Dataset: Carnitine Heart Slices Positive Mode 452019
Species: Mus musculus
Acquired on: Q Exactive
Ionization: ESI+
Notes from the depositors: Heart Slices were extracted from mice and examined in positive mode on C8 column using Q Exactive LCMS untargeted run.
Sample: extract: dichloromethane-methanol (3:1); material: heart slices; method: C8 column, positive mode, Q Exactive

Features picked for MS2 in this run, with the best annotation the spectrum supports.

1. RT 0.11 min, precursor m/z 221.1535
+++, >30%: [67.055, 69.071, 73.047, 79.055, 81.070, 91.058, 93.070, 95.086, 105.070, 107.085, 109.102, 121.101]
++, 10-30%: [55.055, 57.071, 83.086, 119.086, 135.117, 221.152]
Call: The ion is C14H21O2+.
Annotated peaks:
  m/z 221.152 C14H21O2+ precursor
  m/z 135.117 C10H15+
  m/z 121.101 C9H13+
  m/z 119.086 C9H11+
  m/z 109.102 C8H13+
  m/z 107.085 C8H11+
  m/z 105.070 C8H9+
  m/z 95.086 C7H11+
  m/z 93.070 C7H9+
  m/z 83.086 C6H11+
  m/z 81.070 C6H9+
  m/z 79.055 C6H7+
  m/z 69.071 C5H9+
  m/z 67.055 C5H7+
  m/z 57.071 C4H9+
  m/z 55.055 C4H7+

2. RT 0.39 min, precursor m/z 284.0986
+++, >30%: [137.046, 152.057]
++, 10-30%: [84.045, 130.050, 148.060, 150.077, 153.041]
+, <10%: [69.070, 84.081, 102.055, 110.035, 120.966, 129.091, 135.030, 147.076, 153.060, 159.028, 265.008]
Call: Likely formula C10H13N5O5 ([M+H]+, ion C10H14N5O5+).
Possible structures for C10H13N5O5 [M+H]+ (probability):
  0.12 Guanosine, Nc1nc2c(ncn2C2OC(CO)C(O)C2O)c(=O)[nH]1
  0.05 O=c1[nH]c(NC2OCC(O)C(O)C2O)nc2nc[nH]c12
  0.03 Crotonoside, Nc1nc(O)nc2c1ncn2C1OC(CO)C(O)C1O
  0.80 not listed
Annotated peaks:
  m/z 153.041 C5H5N4O2+
  m/z 152.057 C5H6N5O+
  m/z 148.060 C5H10NO4+
  m/z 147.076 C5H11N2O3+
  m/z 130.050 C5H8NO3+
  m/z 110.035 C4H4N3O+
  m/z 102.055 C4H8NO2+
  m/z 84.081 C5H10N+
  m/z 84.045 C4H6NO+
  m/z 69.070 C5H9+

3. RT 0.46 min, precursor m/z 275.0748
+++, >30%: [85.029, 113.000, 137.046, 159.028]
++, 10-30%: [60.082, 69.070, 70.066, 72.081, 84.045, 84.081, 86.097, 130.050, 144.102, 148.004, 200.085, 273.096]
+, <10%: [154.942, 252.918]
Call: Likely formula C10H12N4O4 ([M+Na]+, ion C10H12N4NaO4+).
Possible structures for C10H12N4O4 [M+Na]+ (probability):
  0.31 Deoxyinosine, O=c1[nH]cnc2c1ncn2C1CC(O)C(CO)O1
  0.69 not listed
Annotated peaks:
  m/z 159.028 C5H4N4NaO+
  m/z 137.046 C5H5N4O+
  m/z 130.050 C5H8NO3+
  m/z 85.029 C4H5O2+
  m/z 84.081 C5H10N+
  m/z 84.045 C4H6NO+
  m/z 72.081 C4H10N+
  m/z 70.066 C4H8N+
  m/z 69.070 C5H9+

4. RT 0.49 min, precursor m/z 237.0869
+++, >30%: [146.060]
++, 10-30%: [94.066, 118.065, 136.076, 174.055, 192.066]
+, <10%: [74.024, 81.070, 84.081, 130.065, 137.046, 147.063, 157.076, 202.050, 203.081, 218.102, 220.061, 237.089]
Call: C11H12N2O4, [M+H]+: Formylkynurenine or an isomer (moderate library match). NC(CC(=O)c1ccccc1NC=O)C(=O)O. Belongs to Organic oxygen compounds / Organooxygen compounds.
Annotated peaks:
  m/z 237.089 C11H13N2O4+ precursor
  m/z 220.061 C11H10NO4+
  m/z 202.050 C11H8NO3+
  m/z 192.066 C10H10NO3+
  m/z 174.055 C10H8NO2+
  m/z 146.060 C9H8NO+
  m/z 136.076 C8H10NO+
  m/z 130.065 C9H8N+
  m/z 118.065 C8H8N+
  m/z 94.066 C6H8N+
  m/z 84.081 C5H10N+
  m/z 74.024 C2H4NO2+

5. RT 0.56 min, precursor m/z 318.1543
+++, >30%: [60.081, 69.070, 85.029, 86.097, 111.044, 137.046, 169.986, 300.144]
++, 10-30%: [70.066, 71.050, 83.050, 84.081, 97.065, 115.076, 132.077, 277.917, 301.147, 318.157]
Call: Tentative composition C14H24NO7+.
Annotated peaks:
  m/z 318.157 C14H24NO7+ precursor
  m/z 300.144 C14H22NO6+
  m/z 137.046 C4H9O5+
  m/z 115.076 C6H11O2+
  m/z 111.044 C6H7O2+
  m/z 97.065 C6H9O+
  m/z 86.097 C5H12N+
  m/z 85.029 C4H5O2+
  m/z 84.081 C5H10N+
  m/z 83.050 C5H7O+
  m/z 71.050 C4H7O+
  m/z 70.066 C4H8N+
  m/z 69.070 C5H9+
  m/z 60.081 C3H10N+

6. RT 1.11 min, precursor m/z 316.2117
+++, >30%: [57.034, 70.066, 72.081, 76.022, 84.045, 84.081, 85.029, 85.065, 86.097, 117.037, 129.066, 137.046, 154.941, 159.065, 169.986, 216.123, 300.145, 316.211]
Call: [M+H]+ of CAR 9:1;O, C16H29NO5 (rule-based lipid annotation).
Annotated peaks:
  m/z 316.211 C16H30NO5+ precursor
  m/z 216.123 C10H18NO4+
  m/z 159.065 C7H11O4+
  m/z 86.097 C5H12N+
  m/z 85.065 C5H9O+
  m/z 85.029 C4H5O2+
  m/z 84.081 C5H10N+
  m/z 84.045 C4H6NO+
  m/z 72.081 C4H10N+
  m/z 70.066 C4H8N+
  m/z 57.034 C3H5O+

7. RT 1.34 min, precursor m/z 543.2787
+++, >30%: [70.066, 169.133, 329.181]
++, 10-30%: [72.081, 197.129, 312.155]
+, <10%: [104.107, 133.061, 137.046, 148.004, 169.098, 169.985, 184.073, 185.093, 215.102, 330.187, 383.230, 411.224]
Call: Likely formula C23H38N6O9 ([M+H]+, ion C23H39N6O9+).
Possible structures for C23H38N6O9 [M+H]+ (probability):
  0.20 CC(C)C(N)C(=O)NC(CC(=O)O)C(=O)N1CCCC1C(=O)NC(C(=O)NC(CC(N)=O)C(=O)O)C(C)C (in silico)
  0.80 not listed
Annotated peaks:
  m/z 411.224 C19H31N4O6+
  m/z 197.129 C10H17N2O2+
  m/z 169.133 C9H17N2O+
  m/z 133.061 C4H9N2O3+
  m/z 104.107 C5H14NO+
  m/z 72.081 C4H10N+
  m/z 70.066 C4H8N+

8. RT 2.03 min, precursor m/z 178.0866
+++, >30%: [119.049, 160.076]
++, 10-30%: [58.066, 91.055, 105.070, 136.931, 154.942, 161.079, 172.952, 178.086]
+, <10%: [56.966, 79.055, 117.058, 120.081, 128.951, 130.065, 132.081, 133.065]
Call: Likely formula C10H11NO2 ([M+H]+, ion C10H12NO2+).
Annotated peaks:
  m/z 178.086 C10H12NO2+ precursor
  m/z 160.076 C10H10NO+
  m/z 133.065 C9H9O+
  m/z 132.081 C9H10N+
  m/z 130.065 C9H8N+
  m/z 120.081 C8H10N+
  m/z 119.049 C8H7O+
  m/z 105.070 C8H9+
  m/z 91.055 C7H7+
  m/z 79.055 C6H7+
  m/z 58.066 C3H8N+

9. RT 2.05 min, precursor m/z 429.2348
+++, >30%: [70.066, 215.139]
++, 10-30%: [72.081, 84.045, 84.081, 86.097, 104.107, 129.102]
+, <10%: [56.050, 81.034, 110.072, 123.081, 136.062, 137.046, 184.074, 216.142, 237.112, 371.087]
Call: Likely formula C19H32N4O7 ([M+H]+, ion C19H33N4O7+).
Annotated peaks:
  m/z 237.112 C13H17O4+
  m/z 215.139 C10H19N2O3+
  m/z 129.102 C6H13N2O+
  m/z 123.081 C8H11O+
  m/z 110.072 C5H8N3+
  m/z 104.107 C5H14NO+
  m/z 86.097 C5H12N+
  m/z 84.081 C5H10N+
  m/z 84.045 C4H6NO+
  m/z 81.034 C5H5O+
  m/z 72.081 C4H10N+
  m/z 70.066 C4H8N+
  m/z 56.050 C3H6N+

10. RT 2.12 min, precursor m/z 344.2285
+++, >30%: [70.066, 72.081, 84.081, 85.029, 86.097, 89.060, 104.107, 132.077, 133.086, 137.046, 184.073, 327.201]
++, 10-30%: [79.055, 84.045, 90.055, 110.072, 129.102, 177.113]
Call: Formula only (level 4): C15H29N5O4, [M+H]+.
Annotated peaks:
  m/z 137.046 C5H5N4O+
  m/z 132.077 C4H10N3O2+
  m/z 129.102 C6H13N2O+
  m/z 110.072 C5H8N3+
  m/z 104.107 C5H14NO+
  m/z 90.055 C3H8NO2+
  m/z 86.097 C5H12N+
  m/z 85.029 C4H5O2+
  m/z 84.081 C5H10N+
  m/z 84.045 C4H6NO+
  m/z 79.055 C6H7+
  m/z 72.081 C4H10N+
  m/z 70.066 C4H8N+

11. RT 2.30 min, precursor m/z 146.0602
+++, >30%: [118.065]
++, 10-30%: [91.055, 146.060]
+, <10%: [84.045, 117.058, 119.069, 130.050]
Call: The ion is C9H8NO+.
Annotated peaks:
  m/z 146.060 C9H8NO+ precursor
  m/z 118.065 C8H8N+
  m/z 91.055 C7H7+

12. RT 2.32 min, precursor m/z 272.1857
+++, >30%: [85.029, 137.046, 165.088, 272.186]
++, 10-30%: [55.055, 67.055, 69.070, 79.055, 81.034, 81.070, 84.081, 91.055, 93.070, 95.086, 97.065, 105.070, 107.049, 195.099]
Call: Lipid: CAR 7:1 (C14H25NO4, [M+H]+).
Annotated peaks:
  m/z 272.186 C14H26NO4+ precursor
  m/z 107.049 C7H7O+
  m/z 105.070 C8H9+
  m/z 97.065 C6H9O+
  m/z 95.086 C7H11+
  m/z 93.070 C7H9+
  m/z 91.055 C7H7+
  m/z 85.029 C4H5O2+
  m/z 84.081 C5H10N+
  m/z 81.070 C6H9+
  m/z 81.034 C5H5O+
  m/z 79.055 C6H7+
  m/z 69.070 C5H9+
  m/z 67.055 C5H7+
  m/z 55.055 C4H7+
